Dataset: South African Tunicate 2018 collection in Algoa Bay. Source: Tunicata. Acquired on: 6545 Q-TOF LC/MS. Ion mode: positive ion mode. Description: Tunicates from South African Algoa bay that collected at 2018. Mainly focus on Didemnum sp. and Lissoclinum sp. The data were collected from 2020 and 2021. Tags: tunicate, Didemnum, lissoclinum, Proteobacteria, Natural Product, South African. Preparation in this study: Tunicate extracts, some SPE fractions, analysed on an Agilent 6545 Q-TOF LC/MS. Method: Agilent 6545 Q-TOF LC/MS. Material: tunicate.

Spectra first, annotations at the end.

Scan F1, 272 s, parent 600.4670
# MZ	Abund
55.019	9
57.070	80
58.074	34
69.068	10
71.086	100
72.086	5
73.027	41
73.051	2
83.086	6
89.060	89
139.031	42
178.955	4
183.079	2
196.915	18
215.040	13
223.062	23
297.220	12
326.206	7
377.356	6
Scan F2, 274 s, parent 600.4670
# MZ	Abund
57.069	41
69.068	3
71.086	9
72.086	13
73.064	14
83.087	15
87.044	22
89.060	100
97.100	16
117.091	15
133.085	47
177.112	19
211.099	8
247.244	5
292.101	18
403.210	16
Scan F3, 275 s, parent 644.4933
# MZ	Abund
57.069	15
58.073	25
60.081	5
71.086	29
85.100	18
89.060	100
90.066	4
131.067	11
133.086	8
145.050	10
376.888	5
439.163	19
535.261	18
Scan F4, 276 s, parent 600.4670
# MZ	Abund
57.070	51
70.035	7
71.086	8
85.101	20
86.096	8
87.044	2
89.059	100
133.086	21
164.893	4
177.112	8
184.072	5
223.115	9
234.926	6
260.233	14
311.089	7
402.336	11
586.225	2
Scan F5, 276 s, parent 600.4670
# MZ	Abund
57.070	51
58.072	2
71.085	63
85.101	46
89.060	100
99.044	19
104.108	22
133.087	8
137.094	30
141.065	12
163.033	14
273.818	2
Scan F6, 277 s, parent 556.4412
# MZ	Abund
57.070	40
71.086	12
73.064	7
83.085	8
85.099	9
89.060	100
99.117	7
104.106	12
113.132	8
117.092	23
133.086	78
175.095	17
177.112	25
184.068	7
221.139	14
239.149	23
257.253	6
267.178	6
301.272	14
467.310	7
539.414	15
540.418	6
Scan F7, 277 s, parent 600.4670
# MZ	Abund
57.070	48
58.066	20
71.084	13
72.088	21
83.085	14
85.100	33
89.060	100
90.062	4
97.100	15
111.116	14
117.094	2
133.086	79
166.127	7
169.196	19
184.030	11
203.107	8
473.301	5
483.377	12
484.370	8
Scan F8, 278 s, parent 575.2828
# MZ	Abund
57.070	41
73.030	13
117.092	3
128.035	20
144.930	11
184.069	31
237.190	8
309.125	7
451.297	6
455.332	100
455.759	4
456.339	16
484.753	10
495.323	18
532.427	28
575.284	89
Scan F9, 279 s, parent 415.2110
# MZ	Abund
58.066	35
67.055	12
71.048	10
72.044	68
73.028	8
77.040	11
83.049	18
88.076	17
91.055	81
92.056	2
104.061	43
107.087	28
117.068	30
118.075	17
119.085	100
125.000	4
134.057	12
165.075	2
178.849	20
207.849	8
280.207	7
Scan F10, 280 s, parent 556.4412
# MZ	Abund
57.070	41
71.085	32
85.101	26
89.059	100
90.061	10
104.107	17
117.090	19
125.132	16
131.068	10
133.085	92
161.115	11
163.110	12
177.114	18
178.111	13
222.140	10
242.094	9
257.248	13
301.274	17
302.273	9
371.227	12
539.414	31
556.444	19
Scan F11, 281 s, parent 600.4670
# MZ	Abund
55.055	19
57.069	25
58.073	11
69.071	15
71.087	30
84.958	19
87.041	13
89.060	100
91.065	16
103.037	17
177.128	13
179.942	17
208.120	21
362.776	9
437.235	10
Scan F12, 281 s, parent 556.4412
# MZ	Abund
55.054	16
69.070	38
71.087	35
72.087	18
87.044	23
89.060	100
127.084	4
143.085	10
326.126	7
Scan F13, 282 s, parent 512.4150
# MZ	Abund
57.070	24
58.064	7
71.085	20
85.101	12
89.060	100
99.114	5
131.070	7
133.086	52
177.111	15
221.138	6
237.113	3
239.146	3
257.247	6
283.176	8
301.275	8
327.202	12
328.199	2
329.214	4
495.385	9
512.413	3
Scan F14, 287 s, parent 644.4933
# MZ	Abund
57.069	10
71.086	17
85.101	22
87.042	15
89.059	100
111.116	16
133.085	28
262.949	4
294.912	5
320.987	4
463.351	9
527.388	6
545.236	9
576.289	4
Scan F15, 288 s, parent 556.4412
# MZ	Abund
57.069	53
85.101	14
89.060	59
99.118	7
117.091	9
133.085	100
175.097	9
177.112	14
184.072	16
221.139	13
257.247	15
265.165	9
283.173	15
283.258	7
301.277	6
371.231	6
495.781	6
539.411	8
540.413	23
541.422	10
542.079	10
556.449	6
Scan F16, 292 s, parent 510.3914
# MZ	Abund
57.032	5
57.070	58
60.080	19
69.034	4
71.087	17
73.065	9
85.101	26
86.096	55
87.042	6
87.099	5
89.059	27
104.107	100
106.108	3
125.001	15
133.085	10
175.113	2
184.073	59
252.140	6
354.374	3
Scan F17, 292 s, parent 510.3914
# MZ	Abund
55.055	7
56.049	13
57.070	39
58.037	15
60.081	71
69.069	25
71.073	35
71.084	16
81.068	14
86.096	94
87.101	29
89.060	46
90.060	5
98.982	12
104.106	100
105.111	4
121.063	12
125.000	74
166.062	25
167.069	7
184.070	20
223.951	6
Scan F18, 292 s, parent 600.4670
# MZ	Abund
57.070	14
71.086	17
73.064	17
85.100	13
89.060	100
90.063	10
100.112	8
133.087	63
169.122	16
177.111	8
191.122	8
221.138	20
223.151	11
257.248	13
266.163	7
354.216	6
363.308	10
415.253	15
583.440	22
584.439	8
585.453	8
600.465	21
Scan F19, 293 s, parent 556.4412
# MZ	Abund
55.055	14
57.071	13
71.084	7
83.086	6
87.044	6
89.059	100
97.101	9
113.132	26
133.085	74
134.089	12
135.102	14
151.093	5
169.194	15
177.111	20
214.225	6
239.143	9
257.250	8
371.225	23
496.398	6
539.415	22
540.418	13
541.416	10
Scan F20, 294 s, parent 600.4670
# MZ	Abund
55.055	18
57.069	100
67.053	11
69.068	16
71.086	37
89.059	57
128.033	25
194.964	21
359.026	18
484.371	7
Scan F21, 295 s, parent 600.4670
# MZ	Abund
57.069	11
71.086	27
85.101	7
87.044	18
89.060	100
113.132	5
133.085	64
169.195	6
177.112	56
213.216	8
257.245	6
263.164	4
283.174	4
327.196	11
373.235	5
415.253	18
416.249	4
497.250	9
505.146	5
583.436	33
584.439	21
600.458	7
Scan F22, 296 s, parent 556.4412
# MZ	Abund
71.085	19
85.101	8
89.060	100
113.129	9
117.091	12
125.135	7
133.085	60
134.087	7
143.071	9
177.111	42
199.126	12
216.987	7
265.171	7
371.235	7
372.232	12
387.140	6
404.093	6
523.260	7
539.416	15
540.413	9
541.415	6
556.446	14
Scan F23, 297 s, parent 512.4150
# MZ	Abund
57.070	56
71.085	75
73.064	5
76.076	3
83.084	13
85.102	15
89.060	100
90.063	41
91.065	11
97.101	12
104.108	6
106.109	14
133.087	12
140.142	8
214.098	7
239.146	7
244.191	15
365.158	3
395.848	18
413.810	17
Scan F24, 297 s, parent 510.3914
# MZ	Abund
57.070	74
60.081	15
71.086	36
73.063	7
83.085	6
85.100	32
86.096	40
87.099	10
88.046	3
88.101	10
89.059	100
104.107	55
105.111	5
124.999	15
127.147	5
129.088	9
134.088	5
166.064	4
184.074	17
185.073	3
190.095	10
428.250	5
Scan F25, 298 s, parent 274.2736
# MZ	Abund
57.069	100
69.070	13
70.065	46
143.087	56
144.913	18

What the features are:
F1 (600.4670): [M+NH4]+ of C30H62O10: Polidocanol, CCCCCCCCCCCCOCCOCCOCCOCCOCCOCCOCCOCCOCCO, or an isomer much like it. Class: Organooxygen compounds.
Chance of each structure for C30H62O10 [M+NH4]+: Polidocanol, CCCCCCCCCCCCOCCOCCOCCOCCOCCOCCOCCOCCOCCO, p=0.44; CCCCCCCCCCCCC(O)COCCOCCOCCOCCOCCOCCOCCOCCO, p=0.04; other, p=0.52
Fragment ions: 297.220: C21H29O+; 215.040: C5H11O9+; 89.060: C4H9O2+; 83.086: C6H11+; 71.086: C5H11+; 57.070: C4H9+
F2 (600.4670): [M+NH4]+ of C30H62O10: Polidocanol, CCCCCCCCCCCCOCCOCCOCCOCCOCCOCCOCCOCCOCCO, or an isomer much like it. Class: Organooxygen compounds.
Chance of each structure for C30H62O10 [M+NH4]+: Polidocanol, CCCCCCCCCCCCOCCOCCOCCOCCOCCOCCOCCOCCOCCO, p=0.91; other, p=0.09
Fragment ions: 177.112: C8H17O4+; 117.091: C6H13O2+; 97.100: C7H13+; 89.060: C4H9O2+; 87.044: C4H7O2+; 73.064: C4H9O+; 71.086: C5H11+; 57.069: C4H9+
F3 (644.4933): C32H70NO11+; most likely C32H66O11 as [M+NH4]+. No structure assigned.
Chance of each structure for C32H66O11 [M+NH4]+: CCCCCCCCCCCCOCCOCCOCCOCCOCCOCCOCCOCCOCCOCCO, p=0.56; other, p=0.44
Fragment ions: 145.050: C6H9O4+; 133.086: C6H13O3+; 89.060: C4H9O2+; 85.100: C6H13+; 71.086: C5H11+; 57.069: C4H9+
F4 (600.4670): Composition C30H66NO10+; not identified further. Class: Organooxygen compounds.
Fragment ions: 177.112: C8H17O4+; 133.086: C6H13O3+; 89.059: C4H9O2+; 85.101: C6H13+; 71.086: C5H11+; 57.070: C4H9+
F5 (600.4670): Composition C30H66NO10+; not identified further.
Fragment ions: 99.044: C5H7O2+; 89.060: C4H9O2+; 85.101: C6H13+; 71.085: C5H11+; 57.070: C4H9+
F6 (556.4412): Composition C28H62NO9+; not identified further. Class: Organooxygen compounds.
Fragment ions: 539.414: C28H59O9+; 301.272: C18H37O3+; 239.149: C10H23O6+; 221.139: C10H21O5+; 177.112: C8H17O4+; 133.086: C6H13O3+; 117.092: C6H13O2+; 113.132: C8H17+; 99.117: C7H15+; 89.060: C4H9O2+; 83.085: C6H11+; 71.086: C5H11+; 57.070: C4H9+
F7 (600.4670): Composition C30H66NO10+; not identified further. Class: Organooxygen compounds.
Fragment ions: 203.107: C13H15O2+; 169.196: C12H25+; 133.086: C6H13O3+; 111.116: C8H15+; 97.100: C7H13+; 89.060: C4H9O2+; 83.085: C6H11+; 57.070: C4H9+
F8 (575.2828): No confident match or formula.
F9 (415.2110): Composition C24H31O6+; not identified further.
Chance of each structure: Schizandrin, COc1cc2c(c(OC)c1OC)-c1c(cc(OC)c(OC)c1OC)CC(C)(O)C(C)C2 as [M+H-H2O]+, p=0.17; CCc1ccc(C2OC3COC(c4ccc(CC)cc4)OC3C(C(O)CO)O2)cc1 as [M+H]+, p=0.08; other, p=0.75
Fragment ions: 119.085: C9H11+; 104.061: C8H8+•; 91.055: C7H7+; 83.049: C5H7O+; 73.028: C3H5O2+; 67.055: C5H7+
F10 (556.4412): Composition C28H62NO9+; not identified further.
Fragment ions: 556.444: C28H62NO9+ (precursor); 539.414: C28H59O9+; 371.227: C16H35O9+; 301.274: C18H37O3+; 257.248: C16H33O2+; 177.114: C11H15NO+•; 133.085: C6H13O3+; 125.132: C9H17+; 117.090: C6H13O2+; 89.059: C4H9O2+; 85.101: C6H13+; 71.085: C5H11+; 57.070: C4H9+
F11 (600.4670): [M+NH4]+ of C30H62O10: Polidocanol, CCCCCCCCCCCCOCCOCCOCCOCCOCCOCCOCCOCCOCCO, or an isomer much like it. Class: Organooxygen compounds.
Chance of each structure for C30H62O10 [M+NH4]+: Polidocanol, CCCCCCCCCCCCOCCOCCOCCOCCOCCOCCOCCOCCOCCO, p=0.44; other, p=0.56
Fragment ions: 177.128: C12H17O+; 89.060: C4H9O2+; 69.071: C5H9+; 57.069: C4H9+; 55.055: C4H7+
F12 (556.4412): C28H62NO9+; most likely C28H58O9 as [M+NH4]+. No structure assigned.
Chance of each structure for C28H58O9 [M+NH4]+: Octaethylene glycol monododecyl ether, CCCCCCCCCCCCOCCOCCOCCOCCOCCOCCOCCOCCO, p=0.47; CCCCCCCOCCOCCOCCOCCOCCOCCOCCOCCOCCCCC, p=0.12; CCCCCCOCCOCCOCCOCCOCCOCCOCCOCCOCCCCCC, p=0.04; CCCCCCCCCCCCC(O)COCCOCCOCCOCCOCCOCCOCCO, p=0.03; other, p=0.34
Fragment ions: 143.085: C11H11+; 89.060: C4H9O2+; 87.044: C4H7O2+; 69.070: C5H9+; 55.054: C4H7+
F13 (512.4150): Composition C26H58NO8+; not identified further.
Fragment ions: 512.413: C26H58NO8+ (precursor); 327.202: C14H31O8+; 283.176: C12H27O7+; 257.247: C16H33O2+; 221.138: C10H21O5+; 177.111: C8H17O4+; 133.086: C6H13O3+; 131.070: C6H11O3+; 89.060: C4H9O2+; 85.101: C6H13+; 71.085: C5H11+; 57.070: C4H9+
F14 (644.4933): C32H70NO11+; most likely C32H66O11 as [M+NH4]+. No structure assigned. Class: Organooxygen compounds.
Chance of each structure for C32H66O11 [M+NH4]+: CCCCCCCCCCCCOCCOCCOCCOCCOCCOCCOCCOCCOCCOCCO, p=0.53; other, p=0.47
Fragment ions: 133.085: C6H13O3+; 111.116: C8H15+; 89.059: C4H9O2+; 85.101: C6H13+; 71.086: C5H11+; 57.069: C4H9+
F15 (556.4412): Composition C28H62NO9+; not identified further. Class: Organooxygen compounds.
Fragment ions: 540.413: C27H58NO9+; 265.165: C12H25O6+; 257.247: C16H33O2+; 221.139: C10H21O5+; 177.112: C8H17O4+; 175.097: C8H15O4+; 133.085: C6H13O3+; 117.091: C6H13O2+; 89.060: C4H9O2+; 85.101: C6H13+; 57.069: C4H9+
F16 (510.3914): C26H56NO6P, [M+H]+: LPC O-18:0 or an isomer (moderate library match).
Fragment ions: 125.001: C2H6O4P+; 104.107: C5H14NO+; 86.096: C5H12N+; 85.101: C6H13+; 60.080: C3H10N+; 57.070: C4H9+
F17 (510.3914): Tentative composition C26H57NO6P+. Class: Glycerophospholipids.
Fragment ions: 167.069: C9H11O3+; 166.062: C9H10O3+•; 125.000: C2H6O4P+; 104.106: C5H14NO+; 86.096: C5H12N+; 69.069: C5H9+; 60.081: C3H10N+; 57.070: C4H9+; 56.049: C3H6N+; 55.055: C4H7+
F18 (600.4670): Composition C30H66NO10+; not identified further. Class: Organooxygen compounds.
Fragment ions: 600.465: C30H66NO10+ (precursor); 584.439: C29H62NO10+; 583.440: C30H63O10+; 415.253: C18H39O10+; 257.248: C16H33O2+; 221.138: C10H21O5+; 177.111: C8H17O4+; 169.122: C10H17O2+; 133.087: C6H13O3+; 89.060: C4H9O2+; 85.100: C6H13+; 73.064: C4H9O+; 71.086: C5H11+; 57.070: C4H9+
F19 (556.4412): Level 3: related to the [M+NH4]+ ion of Polidocanol, CCCCCCCCCCCCOCCOCCOCCOCCOCCOCCOCCOCCOCCO, with -C2H4O (-44.0262 Da). 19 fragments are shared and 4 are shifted. Formula C28H58O9, [M+NH4]+. The formula is firmer than the structure.
Fragment ions: 539.415: C28H59O9+; 371.225: C16H35O9+; 239.143: C17H19O+; 177.111: C8H17O4+; 169.194: C12H25+; 135.102: C6H15O3+; 133.085: C6H13O3+; 113.132: C8H17+; 97.101: C7H13+; 89.059: C4H9O2+; 87.044: C4H7O2+; 83.086: C6H11+; 57.071: C4H9+
F20 (600.4670): Composition C30H66NO10+; not identified further. Class: Organooxygen compounds.
Fragment ions: 89.059: C4H9O2+; 71.086: C5H11+; 57.069: C4H9+; 55.055: C4H7+
F21 (600.4670): Composition C30H66NO10+; not identified further. Class: Organooxygen compounds.
Fragment ions: 584.439: C29H62NO10+; 416.249: C17H38NO10+; 415.253: C18H39O10+; 263.164: C16H23O3+; 177.112: C8H17O4+; 169.195: C12H25+; 133.085: C6H13O3+; 113.132: C8H17+; 89.060: C4H9O2+; 87.044: C4H7O2+; 85.101: C6H13+; 71.086: C5H11+
F22 (556.4412): C28H62NO9+; most likely C28H58O9 as [M+NH4]+. No structure assigned.
Chance of each structure for C28H58O9 [M+NH4]+: Octaethylene glycol monododecyl ether, CCCCCCCCCCCCOCCOCCOCCOCCOCCOCCOCCOCCO, p=0.50; other, p=0.50
Fragment ions: 556.446: C28H62NO9+ (precursor); 540.413: C27H58NO9+; 539.416: C28H59O9+; 177.111: C8H17O4+; 143.071: C7H11O3+; 133.085: C6H13O3+; 117.091: C6H13O2+; 89.060: C4H9O2+; 85.101: C6H13+; 71.085: C5H11+
F23 (512.4150): C26H58NO8+; most likely C26H54O8 as [M+NH4]+. No structure assigned. Class: Organooxygen compounds.
Chance of each structure for C26H54O8 [M+NH4]+: Dodecylheptaglycol, CCCCCCCCCCCCOCCOCCOCCOCCOCCOCCOCCO, p=0.53; other, p=0.47
Fragment ions: 244.191: C13H26NO3+; 133.087: C6H13O3+; 97.101: C7H13+; 89.060: C4H9O2+; 85.102: C6H13+; 73.064: C4H9O+; 71.085: C5H11+; 57.070: C4H9+
F24 (510.3914): Composition C26H57NO6P+; not identified further. Class: Glycerophospholipids.
Fragment ions: 104.107: C5H14NO+; 86.096: C5H12N+; 85.100: C6H13+; 83.085: C6H11+; 71.086: C5H11+; 60.081: C3H10N+; 57.070: C4H9+
F25 (274.2736): Composition C16H36NO2+; not identified further.
Chance of each structure for C16H32O2 [M+NH4]+: Octyl octanoate, CCCCCCCCOC(=O)CCCCCCC, p=0.30; Hexyl decanoate, CCCCCCCCCC(=O)OCCCCCC, p=0.23; 6-methylheptyl octanoate, CCCCCCCC(=O)OCCCCCC(C)C, p=0.08; 4-methylpentyl decanoate, CCCCCCCCCC(=O)OCCCC(C)C, p=0.05; octyl 6-methylheptanoate, CCCCCCCCOC(=O)CCCCC(C)C, p=0.04; other, p=0.30
Fragment ions: 70.065: C4H8N+; 69.070: C5H9+; 57.069: C4H9+
